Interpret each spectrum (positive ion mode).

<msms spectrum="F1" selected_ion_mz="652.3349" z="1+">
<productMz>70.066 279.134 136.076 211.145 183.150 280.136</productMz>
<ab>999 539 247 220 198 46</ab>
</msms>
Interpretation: Likely formula C34H45N5O8 ([M+H]+, ion C34H46N5O8+). (p = 1.00). RT 150 s.
Candidates for C34H45N5O8 [M+H]+, with the chance of each: 0.45 CC(C)CC(N)C(=O)N1CCCC1C(=O)NC(Cc1ccc(O)cc1)C(=O)N1CCCC1C(=O)NC(Cc1ccc(O)cc1)C(=O)O | 0.05 CCC(C)C(N)C(=O)N1CCCC1C(=O)NC(Cc1ccc(O)cc1)C(=O)N1CCCC1C(=O)NC(Cc1ccc(O)cc1)C(=O)O (in silico) | 0.50 other
Peak assignments: 279.134 C14H19N2O4+ | 211.145 C11H19N2O2+ | 183.150 C10H19N2O+ | 136.076 C8H10NO+ | 70.066 C4H8N+

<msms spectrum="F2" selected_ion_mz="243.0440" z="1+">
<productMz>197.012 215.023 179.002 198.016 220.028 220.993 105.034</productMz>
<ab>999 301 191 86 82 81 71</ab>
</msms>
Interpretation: Unknown. RT 151 s.

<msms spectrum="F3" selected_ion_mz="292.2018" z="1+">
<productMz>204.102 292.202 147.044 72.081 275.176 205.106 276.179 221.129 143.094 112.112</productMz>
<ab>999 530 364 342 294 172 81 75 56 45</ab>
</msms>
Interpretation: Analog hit: a known compound | NCCCCNCCCNC(=O)C=Cc1ccccc1 | [M+H]+ | delta +15.9949 | +O. Formula C16H25N3O2, [M+H]+. Probably an extra oxygen (hydroxylated or oxidized form); the site is not known. The link is tentative. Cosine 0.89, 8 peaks. RT 151 s.
Peak assignments: 292.202 precursor | 275.176 C16H23N2O2+ loss of NH3 | 221.129 C12H17N2O2+ loss of C4H9N | 204.102 C12H14NO2+ loss of C4H12N2 | 147.044 C9H7O2+ | 112.112 C7H14N+ | 72.081 C4H10N+

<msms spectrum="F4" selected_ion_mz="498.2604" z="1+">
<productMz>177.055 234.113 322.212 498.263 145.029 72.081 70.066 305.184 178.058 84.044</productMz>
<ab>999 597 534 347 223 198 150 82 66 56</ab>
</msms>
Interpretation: Level 3: C27H35N3O6 | [M+H]+ | Di-feruloyl-spermidine or isomer | COc1cc(C=CC(=O)NCCCCNCCCNC(=O)C=Cc2ccc(O)c(OC)c2)ccc1O. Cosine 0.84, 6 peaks. RT 153 s.
Peak assignments: 498.263 precursor | 322.212 C17H28N3O3+ | 234.113 C13H16NO3+ | 177.055 C10H9O3+ | 145.029 C9H5O2+

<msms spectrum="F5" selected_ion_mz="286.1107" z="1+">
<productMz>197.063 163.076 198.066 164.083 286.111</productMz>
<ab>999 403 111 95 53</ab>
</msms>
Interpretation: Best formula C13H19NO4S as [M+H]+; not identified further. RT 154 s.
Peak assignments: 286.111 precursor | 197.063 C10H13O2S+ loss of C3H7NO2 | 163.076 C10H11O2+

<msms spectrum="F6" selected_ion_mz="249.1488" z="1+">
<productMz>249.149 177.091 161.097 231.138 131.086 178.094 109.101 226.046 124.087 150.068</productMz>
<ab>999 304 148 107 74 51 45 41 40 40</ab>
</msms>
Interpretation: Composition C15H21O3+; not identified further. (p = 1.00). RT 157 s.
Peak assignments: 249.149 precursor | 231.138 C15H19O2+ loss of H2O | 177.091 C11H13O2+ loss of C4H8O | 161.097 C11H13O+ loss of C4H8O2 | 150.068 C9H10O2+• | 131.086 C10H11+ | 109.101 C8H13+

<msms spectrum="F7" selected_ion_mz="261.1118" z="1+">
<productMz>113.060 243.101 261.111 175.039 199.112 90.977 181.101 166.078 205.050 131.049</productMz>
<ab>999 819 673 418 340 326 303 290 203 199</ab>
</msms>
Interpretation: Composition C15H17O4+; not identified further. (p = 1.00). RT 177 s.
Peak assignments: 261.111 precursor | 243.101 C15H15O3+ loss of H2O | 205.050 C11H9O4+ loss of C4H8 | 199.112 C14H15O+ loss of CH2O3 | 181.101 C14H13+ loss of CH4O4 | 175.039 C10H7O3+ loss of C5H10O | 166.078 C13H10+• | 131.049 C9H7O+ | 113.060 C6H9O2+

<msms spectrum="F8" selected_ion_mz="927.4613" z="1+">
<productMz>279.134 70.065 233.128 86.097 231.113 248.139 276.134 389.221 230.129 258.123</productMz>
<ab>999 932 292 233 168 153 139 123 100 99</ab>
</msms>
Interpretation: Likely formula C48H62N8O11 ([M+H]+, ion C48H63N8O11+). (p = 0.92). RT 180 s.
Peak assignments: 279.134 C14H19N2O4+ | 276.134 C14H18N3O3+ | 248.139 C13H18N3O2+ | 233.128 C13H17N2O2+ | 231.113 C13H15N2O2+ | 230.129 C13H16N3O+ | 86.097 C5H12N+ | 70.065 C4H8N+

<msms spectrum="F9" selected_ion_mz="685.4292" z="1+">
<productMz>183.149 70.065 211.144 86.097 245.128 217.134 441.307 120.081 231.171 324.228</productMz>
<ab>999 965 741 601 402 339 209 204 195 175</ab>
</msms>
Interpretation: Likely formula C36H56N6O7 ([M+H]+, ion C36H57N6O7+). (p = 0.95). RT 199 s.
Candidates for C36H56N6O7 [M+H]+, with the chance of each: 0.30 CCC(C)C(NC(=O)C(NC(=O)C1CCCN1C(=O)C(Cc1ccccc1)NC(=O)C1CCCN1)C(C)CC)C(=O)NC(C(=O)O)C(C)C | 0.70 other
Peak assignments: 441.307 C22H41N4O5+ | 324.228 C17H30N3O3+ | 245.128 C14H17N2O2+ | 231.171 C11H23N2O3+ | 217.134 C13H17N2O+ | 211.144 C11H19N2O2+ | 183.149 C10H19N2O+ | 120.081 C8H10N+ | 86.097 C5H12N+ | 70.065 C4H8N+

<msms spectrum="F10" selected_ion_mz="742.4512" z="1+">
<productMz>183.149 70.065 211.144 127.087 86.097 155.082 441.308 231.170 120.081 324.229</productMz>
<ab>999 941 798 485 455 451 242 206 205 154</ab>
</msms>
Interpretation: Likely formula C38H59N7O8 ([M+H]+, ion C38H60N7O8+). (p = 0.99). RT 201 s.
Candidates for C38H59N7O8 [M+H]+, with the chance of each: 0.48 CCC(C)C(NC(=O)C(NC(=O)C1CCCN1C(=O)C(Cc1ccccc1)NC(=O)C1CCCN1C(=O)CN)C(C)CC)C(=O)NC(C(=O)O)C(C)C | 0.12 CCC(C)C(NC(=O)C1CCCN1C(=O)C(Cc1ccccc1)NC(=O)C1CCCN1C(=O)CN)C(=O)NC(CC(C)C)C(=O)NC(C(=O)O)C(C)C | 0.40 other
Peak assignments: 441.308 C22H41N4O5+ | 324.229 C17H30N3O3+ | 231.170 C11H23N2O3+ | 211.144 C11H19N2O2+ | 183.149 C10H19N2O+ | 155.082 C7H11N2O2+ | 127.087 C6H11N2O+ | 120.081 C8H10N+ | 86.097 C5H12N+ | 70.065 C4H8N+

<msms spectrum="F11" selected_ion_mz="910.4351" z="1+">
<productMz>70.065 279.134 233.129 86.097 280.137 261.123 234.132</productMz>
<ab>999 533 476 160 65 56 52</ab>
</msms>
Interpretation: Composition C48H60N7O11+; not identified further. Another ion of the same compound would help confirm this. (p = 0.90). RT 208 s.
Peak assignments: 279.134 C14H19N2O4+ | 261.123 C14H17N2O3+ | 233.129 C13H17N2O2+ | 86.097 C5H12N+ | 70.065 C4H8N+

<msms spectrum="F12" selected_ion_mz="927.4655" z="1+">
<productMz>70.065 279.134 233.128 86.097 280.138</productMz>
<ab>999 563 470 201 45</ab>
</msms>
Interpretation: Composition C48H63N8O11+; not identified further. (p = 0.94). RT 210 s.
Peak assignments: 233.128 C13H17N2O2+ | 86.097 C5H12N+ | 70.065 C4H8N+

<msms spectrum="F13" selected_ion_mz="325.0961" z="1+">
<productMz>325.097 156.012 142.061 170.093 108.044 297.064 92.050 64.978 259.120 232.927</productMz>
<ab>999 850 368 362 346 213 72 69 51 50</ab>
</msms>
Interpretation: Likely formula C13H16N4O4S ([M+H]+, ion C13H17N4O4S+). (p = 0.99). RT 212 s.
Candidates for C13H16N4O4S [M+H]+, with the chance of each: 0.09 CCOc1nc(NS(=O)(=O)c2ccc(N)cc2)cc(OC)n1 (in silico) | 0.05 CCOc1cc(NS(=O)(=O)c2ccc(N)cc2)nc(OC)n1 (in silico) | 0.03 CCOc1cc(OC)nc(NS(=O)(=O)c2ccc(N)cc2)n1 (in silico) | 0.83 other
Peak assignments: 325.097 precursor | 297.064 C11H13N4O4S+ loss of C2H4 | 259.120 C13H15N4O2+ loss of H2O2S | 170.093 C7H12N3O2+ | 156.012 C6H6NO2S+ | 142.061 C5H8N3O2+ | 108.044 C6H6NO+ | 92.050 C6H6N+

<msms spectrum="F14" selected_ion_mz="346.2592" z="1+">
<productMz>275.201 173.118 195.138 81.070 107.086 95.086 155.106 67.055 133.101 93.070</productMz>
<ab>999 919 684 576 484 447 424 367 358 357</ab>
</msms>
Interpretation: Likely formula C18H32O5 ([M+NH4]+, ion C18H36NO5+). (p = 0.98). RT 217 s.
Peak assignments: 275.201 C18H27O2+ loss of H9NO3 | 173.118 C9H17O3+ | 155.106 C9H15O2+ | 133.101 C10H13+ | 107.086 C8H11+ | 95.086 C7H11+ | 93.070 C7H9+ | 81.070 C6H9+ | 67.055 C5H7+

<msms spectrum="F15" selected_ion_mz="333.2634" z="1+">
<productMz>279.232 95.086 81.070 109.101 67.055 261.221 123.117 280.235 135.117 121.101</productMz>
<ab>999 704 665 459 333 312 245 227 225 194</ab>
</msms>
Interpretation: Likely formula C18H36O5 ([M+H]+, ion C18H37O5+). (p = 0.97). RT 225 s.
Candidates for C18H36O5 [M+H]+, with the chance of each: 0.05 CCCCCC(O)C(O)CC(O)CCCCCCCCC(=O)O (in silico) | 0.04 9,10,13-trihydroxystearic acid, CCCCCC(O)CCC(O)C(O)CCCCCCCC(=O)O | 0.03 9,12,13-trihydroxyoctadecanoic acid, CCCCCC(O)C(O)CCC(O)CCCCCCCC(=O)O (in silico) | 0.88 other
Peak assignments: 279.232 C18H31O2+ loss of 3 H2O | 261.221 C18H29O+ loss of H8O4 | 135.117 C10H15+ | 123.117 C9H15+ | 121.101 C9H13+ | 109.101 C8H13+ | 95.086 C7H11+ | 81.070 C6H9+ | 67.055 C5H7+

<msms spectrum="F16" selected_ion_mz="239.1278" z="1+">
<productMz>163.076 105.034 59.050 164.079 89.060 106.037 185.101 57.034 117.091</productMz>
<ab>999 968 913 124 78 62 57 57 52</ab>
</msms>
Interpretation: Likely formula C13H18O4 ([M+H]+, ion C13H19O4+). (p = 0.97). RT 227 s.
Candidates for C13H18O4 [M+H]+, with the chance of each: 0.14 2-[2-(2-methoxyethoxy)ethoxy]-1-phenylethanone, COCCOCCOCC(=O)c1ccccc1 | 0.09 1-(2-hydroxypropoxy)propan-2-yl benzoate, CC(O)COCC(C)OC(=O)c1ccccc1 | 0.77 other
Peak assignments: 163.076 C10H11O2+ loss of C3H8O2 | 117.091 C6H13O2+ | 105.034 C7H5O+ | 89.060 C4H9O2+ | 59.050 C3H7O+ | 57.034 C3H5O+

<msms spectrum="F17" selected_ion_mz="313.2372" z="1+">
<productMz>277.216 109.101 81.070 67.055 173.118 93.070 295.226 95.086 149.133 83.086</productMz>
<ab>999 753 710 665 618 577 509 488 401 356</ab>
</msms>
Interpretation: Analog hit: FA 18:2;O3 | [M+H-H2O]+ | delta +2.0157 | +H2. Ion formula C18H33O4+. The link is tentative. RT 247 s.
Peak assignments: 295.226 C18H31O3+ loss of H2O | 277.216 C18H29O2+ loss of 2 H2O | 149.133 C11H17+ | 109.101 C8H13+ | 95.086 C7H11+ | 93.070 C7H9+ | 83.086 C6H11+ | 81.070 C6H9+ | 67.055 C5H7+

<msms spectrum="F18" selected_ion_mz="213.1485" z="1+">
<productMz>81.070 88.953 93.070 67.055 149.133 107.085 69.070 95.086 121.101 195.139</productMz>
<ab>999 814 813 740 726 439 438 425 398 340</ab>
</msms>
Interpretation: Composition C12H21O3+; not identified further. (p = 1.00). RT 255 s.
Candidates for C12H22O4 [M+H-H2O]+, with the chance of each: 0.13 Dodecanedioic acid, O=C(O)CCCCCCCCCCC(=O)O | 0.87 other
Peak assignments: 195.139 C12H19O2+ loss of H2O | 149.133 C11H17+ loss of CH2O2 + H2O | 121.101 C9H13+ loss of C3H8O3 | 107.085 C8H11+ | 95.086 C7H11+ | 93.070 C7H9+ | 81.070 C6H9+ | 69.070 C5H9+ | 67.055 C5H7+

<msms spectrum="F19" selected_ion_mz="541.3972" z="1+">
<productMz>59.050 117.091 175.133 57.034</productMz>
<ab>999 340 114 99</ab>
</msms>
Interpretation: [M+H]+, C27H56O10, C(OC(C)COC(C)CO)C(C)OCC(C)OCC(C)OCC(C)OCC(C)OCC(C)OCC(C)O, PPG (9) [level 2]. RT 257 s.
Peak assignments: 175.133 C9H19O3+ | 117.091 C6H13O2+ | 59.050 C3H7O+ | 57.034 C3H5O+

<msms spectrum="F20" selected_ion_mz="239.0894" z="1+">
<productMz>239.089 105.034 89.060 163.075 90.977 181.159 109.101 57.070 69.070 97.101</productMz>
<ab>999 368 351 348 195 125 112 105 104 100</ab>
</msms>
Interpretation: Composition C10H16NaO5+; not identified further. Another ion of the same compound would help confirm this. (p = 0.94). RT 263 s.
Peak assignments: 239.089 precursor | 163.075 C10H11O2+ loss of H5NaO3 | 109.101 C8H13+ | 105.034 C7H5O+ | 97.101 C7H13+ | 89.060 C4H9O2+ | 69.070 C5H9+ | 57.070 C4H9+

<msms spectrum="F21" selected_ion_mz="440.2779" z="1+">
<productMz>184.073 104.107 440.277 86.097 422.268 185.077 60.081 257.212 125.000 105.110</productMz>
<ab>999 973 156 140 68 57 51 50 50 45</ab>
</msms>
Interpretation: Fragments are those of a lysophosphatidylcholine. Mass fits LPC 12:0, C20H42NO7P, as [M+H]+. RT 263 s.
Peak assignments: 440.277 precursor | 422.268 C20H41NO6P+ loss of H2O | 257.212 C15H29O3+ | 184.073 C5H15NO4P+ | 125.000 C2H6O4P+ | 104.107 C5H14NO+ | 86.097 C5H12N+ | 60.081 C3H10N+

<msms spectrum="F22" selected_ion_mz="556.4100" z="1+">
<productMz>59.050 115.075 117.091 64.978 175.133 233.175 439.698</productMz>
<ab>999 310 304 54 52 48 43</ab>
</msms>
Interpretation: Likely formula C27H54O10 ([M+NH4]+, ion C27H58NO10+). (p = 0.93). RT 266 s.
Candidates for C27H54O10 [M+NH4]+, with the chance of each: 0.11 CC(O)COC(C)COC(C)COC(C)COC(C)COC(C)COC(C)COC(C)COCC1CO1 (in silico) | 0.03 CC(CO)OCC(C)OCC(C)OCC(C)OCC(C)OCC(C)OCC(C)OCC(C)OCC1CO1 (in silico) | 0.86 other
Peak assignments: 233.175 C12H25O4+ | 175.133 C9H19O3+ | 117.091 C6H13O2+ | 115.075 C6H11O2+ | 59.050 C3H7O+

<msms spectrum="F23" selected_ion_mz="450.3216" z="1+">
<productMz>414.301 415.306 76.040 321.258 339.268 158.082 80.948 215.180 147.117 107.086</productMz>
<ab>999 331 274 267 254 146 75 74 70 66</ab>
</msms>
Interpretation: [M+H]+ of C26H43NO5: Glycoursodeoxycholic acid, CC(CCC(=O)NCC(=O)O)C1CCC2C3C(O)CC4CC(O)CCC4(C)C3CCC12C, or an isomer much like it. (p = 0.93). RT 268 s.
Peak assignments: 414.301 C26H40NO3+ loss of 2 H2O | 339.268 C24H35O+ | 321.258 C24H33+ | 215.180 C16H23+ | 158.082 C7H12NO3+ | 147.117 C11H15+ | 107.086 C8H11+ | 76.040 C2H6NO2+

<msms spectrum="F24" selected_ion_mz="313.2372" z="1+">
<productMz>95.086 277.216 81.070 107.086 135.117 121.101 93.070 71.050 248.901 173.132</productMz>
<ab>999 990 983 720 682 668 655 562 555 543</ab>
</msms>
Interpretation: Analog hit: FA 18:2;O | [M+H]+ | delta +15.9949 | +O. Ion C18H33O4+, neutral C18H32O4. The formula is firmer than the structure. RT 274 s.
Peak assignments: 277.216 C18H29O2+ loss of 2 H2O | 135.117 C10H15+ | 121.101 C9H13+ | 107.086 C8H11+ | 95.086 C7H11+ | 93.070 C7H9+ | 81.070 C6H9+ | 71.050 C4H7O+

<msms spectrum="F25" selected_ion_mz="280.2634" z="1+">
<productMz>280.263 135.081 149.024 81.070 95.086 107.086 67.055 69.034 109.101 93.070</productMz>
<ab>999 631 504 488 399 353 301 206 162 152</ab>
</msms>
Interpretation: Composition C18H34NO+; not identified further. Another ion of the same compound would help confirm this. (p = 0.93). RT 289 s.
Peak assignments: 280.263 precursor | 135.081 C9H11O+ | 109.101 C8H13+ | 107.086 C8H11+ | 95.086 C7H11+ | 93.070 C7H9+ | 81.070 C6H9+ | 69.034 C4H5O+ | 67.055 C5H7+

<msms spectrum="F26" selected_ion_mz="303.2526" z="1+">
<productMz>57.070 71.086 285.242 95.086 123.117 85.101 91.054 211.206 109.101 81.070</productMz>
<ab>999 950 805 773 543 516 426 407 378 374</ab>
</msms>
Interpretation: MG 14:0, C17H34O4, [M+H]+ (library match). Branching and the place of the chain on the backbone are not determined. RT 292 s.
Peak assignments: 285.242 C17H33O3+ loss of H2O | 211.206 C14H27O+ loss of C3H8O3 | 123.117 C9H15+ | 109.101 C8H13+ | 95.086 C7H11+ | 85.101 C6H13+ | 81.070 C6H9+ | 71.086 C5H11+ | 57.070 C4H9+

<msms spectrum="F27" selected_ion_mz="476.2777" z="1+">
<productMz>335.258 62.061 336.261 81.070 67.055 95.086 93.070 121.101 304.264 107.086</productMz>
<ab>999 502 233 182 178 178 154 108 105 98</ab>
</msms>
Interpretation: Fragments are those of a lysophosphatidylethanolamine. Mass fits LPE 18:3, C23H42NO7P, as [M+H]+. RT 295 s.
Peak assignments: 335.258 C21H35O3+ | 304.264 C20H34NO+ | 121.101 C9H13+ | 107.086 C8H11+ | 95.086 C7H11+ | 93.070 C7H9+ | 81.070 C6H9+ | 67.055 C5H7+ | 62.061 C2H8NO+

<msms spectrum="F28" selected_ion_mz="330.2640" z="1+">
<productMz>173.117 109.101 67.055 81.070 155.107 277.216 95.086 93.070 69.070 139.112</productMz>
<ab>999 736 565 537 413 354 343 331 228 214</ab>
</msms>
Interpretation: Likely formula C18H32O4 ([M+NH4]+, ion C18H36NO4+). (p = 0.98). RT 296 s.
Peak assignments: 277.216 C18H29O2+ loss of 2 H2O + NH3 | 173.117 C9H17O3+ | 155.107 C9H15O2+ | 139.112 C9H15O+ | 109.101 C8H13+ | 95.086 C7H11+ | 93.070 C7H9+ | 81.070 C6H9+ | 69.070 C5H9+ | 67.055 C5H7+

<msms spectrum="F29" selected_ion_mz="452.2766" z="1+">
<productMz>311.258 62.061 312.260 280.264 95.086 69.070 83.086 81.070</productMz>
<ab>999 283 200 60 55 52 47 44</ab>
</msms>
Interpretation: LPE 16:1, C21H42NO7P, [M+H]+; lysophosphatidylethanolamine by its class-specific fragments. RT 296 s.
Peak assignments: 311.258 C19H35O3+ | 280.264 C18H34NO+ | 95.086 C7H11+ | 83.086 C6H11+ | 81.070 C6H9+ | 69.070 C5H9+ | 62.061 C2H8NO+

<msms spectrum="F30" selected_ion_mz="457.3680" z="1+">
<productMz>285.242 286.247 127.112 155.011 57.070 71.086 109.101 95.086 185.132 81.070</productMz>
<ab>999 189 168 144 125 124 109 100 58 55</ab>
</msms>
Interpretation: Composition C30H49O3+; not identified further. (p = 0.99). RT 298 s.
Peak assignments: 285.242 C17H33O3+ | 185.132 C14H17+ | 127.112 C8H15O+ | 109.101 C8H13+ | 95.086 C7H11+ | 81.070 C6H9+ | 71.086 C5H11+ | 57.070 C4H9+

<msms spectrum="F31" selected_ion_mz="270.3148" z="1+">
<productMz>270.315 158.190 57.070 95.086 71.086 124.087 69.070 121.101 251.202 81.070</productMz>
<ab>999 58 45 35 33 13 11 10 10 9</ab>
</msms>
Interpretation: Composition C18H40N+; not identified further. Likely class: Organonitrogen compounds. (p = 0.96). RT 304 s.
Peak assignments: 270.315 precursor | 158.190 C10H24N+ | 71.086 C5H11+ | 69.070 C5H9+ | 57.070 C4H9+

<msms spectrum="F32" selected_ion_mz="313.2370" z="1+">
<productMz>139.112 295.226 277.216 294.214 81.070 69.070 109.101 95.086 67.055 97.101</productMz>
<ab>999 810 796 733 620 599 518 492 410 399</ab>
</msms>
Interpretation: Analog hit: FA 18:2;O | [M+H]+ | delta +15.9949 | +O. Formula C18H32O4, [M+H]+. The scaffold is a hypothesis. RT 305 s.
Peak assignments: 295.226 C18H31O3+ loss of H2O | 277.216 C18H29O2+ loss of 2 H2O | 139.112 C9H15O+ | 109.101 C8H13+ | 97.101 C7H13+ | 95.086 C7H11+ | 81.070 C6H9+ | 69.070 C5H9+ | 67.055 C5H7+

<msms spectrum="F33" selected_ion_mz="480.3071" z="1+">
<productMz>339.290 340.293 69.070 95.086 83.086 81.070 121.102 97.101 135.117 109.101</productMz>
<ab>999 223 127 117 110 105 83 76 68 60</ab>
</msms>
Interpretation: [M+H]+ of LPE 18:1, C23H46NO7P (rule-based lipid annotation). Double-bond position and branching are not determined. RT 309 s.
Peak assignments: 339.290 C21H39O3+ | 135.117 C10H15+ | 121.102 C9H13+ | 109.101 C8H13+ | 97.101 C7H13+ | 95.086 C7H11+ | 83.086 C6H11+ | 81.070 C6H9+ | 69.070 C5H9+

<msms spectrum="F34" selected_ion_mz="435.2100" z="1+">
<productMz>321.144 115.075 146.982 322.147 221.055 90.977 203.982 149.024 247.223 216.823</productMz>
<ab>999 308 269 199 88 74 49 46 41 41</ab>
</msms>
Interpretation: Likely formula C18H37O8P ([M+Na]+, ion C18H37NaO8P+). Likely class: Organic phosphoric acids and derivatives. (p = 0.95). RT 310 s.
Candidates for C18H37O8P [M+Na]+, with the chance of each: 0.11 bis(2-butoxyethyl) 2-(4-oxobutoxy)ethyl phosphate, CCCCOCCOP(=O)(OCCOCCCC)OCCOCCCC=O | 0.08 CCCCOCCOP(=O)(OCCOCCCC)OCCOC(=O)CCC (in silico) | 0.03 CCCCOCCOP(=O)(OCCOCCCC)OCCOC(=O)C(C)C (in silico) | 0.78 other
Peak assignments: 321.144 C12H27NaO6P+ | 221.055 C6H15NaO5P+ | 149.024 C8H5O3+ | 146.982 C2H5NaO4P+ | 115.075 C6H11O2+

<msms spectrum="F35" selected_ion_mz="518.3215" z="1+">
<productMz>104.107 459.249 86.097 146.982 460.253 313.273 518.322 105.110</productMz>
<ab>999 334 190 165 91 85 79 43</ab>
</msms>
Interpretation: LPC 16:0, C24H50NO7P, [M+Na]+ (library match). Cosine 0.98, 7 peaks. RT 310 s.
Peak assignments: 518.322 precursor | 459.249 C21H41NaO7P+ loss of C3H9N | 313.273 C19H37O3+ | 146.982 C2H5NaO4P+ | 104.107 C5H14NO+ | 86.097 C5H12N+

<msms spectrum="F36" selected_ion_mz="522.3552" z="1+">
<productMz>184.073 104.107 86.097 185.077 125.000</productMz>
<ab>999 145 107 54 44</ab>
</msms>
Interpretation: Lipid: LPC 18:1 (C26H52NO7P, [M+H]+). RT 311 s.
Peak assignments: 184.073 C5H15NO4P+ | 125.000 C2H6O4P+ | 104.107 C5H14NO+ | 86.097 C5H12N+

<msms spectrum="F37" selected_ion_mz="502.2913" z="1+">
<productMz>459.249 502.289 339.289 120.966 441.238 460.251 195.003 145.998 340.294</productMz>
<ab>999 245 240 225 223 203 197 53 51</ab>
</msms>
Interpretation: Likely formula C23H46NO7P ([M+Na]+, ion C23H46NNaO7P+). (p = 0.98). RT 312 s.
Peak assignments: 502.289 precursor | 459.249 C21H41NaO7P+ loss of C2H5N | 441.238 C21H39NaO6P+ loss of C2H7NO | 195.003 C3H9NaO6P+ | 145.998 C2H6NNaO3P+

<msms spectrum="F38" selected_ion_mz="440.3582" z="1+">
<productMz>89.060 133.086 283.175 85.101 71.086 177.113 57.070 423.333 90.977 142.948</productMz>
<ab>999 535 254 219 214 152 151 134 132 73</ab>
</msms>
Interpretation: Likely formula C22H46O7 ([M+NH4]+, ion C22H50NO7+). (p = 0.96). RT 313 s.
Candidates for C22H46O7 [M+NH4]+, with the chance of each: 0.45 CCCCCCCCCCOCCOCCOCCOCCOCCOCCO | 0.06 CC(C)CCCCCCCOCCOCCOCCOCCOCCOCCO | 0.49 other
Peak assignments: 423.333 C22H47O7+ loss of NH3 | 283.175 C12H27O7+ | 177.113 C8H17O4+ | 133.086 C6H13O3+ | 89.060 C4H9O2+ | 85.101 C6H13+ | 71.086 C5H11+ | 57.070 C4H9+

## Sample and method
Acquired on: Q Exactive
Run type: medium control
Material: food
Treatment: control diet
Study: ONR RatStudy
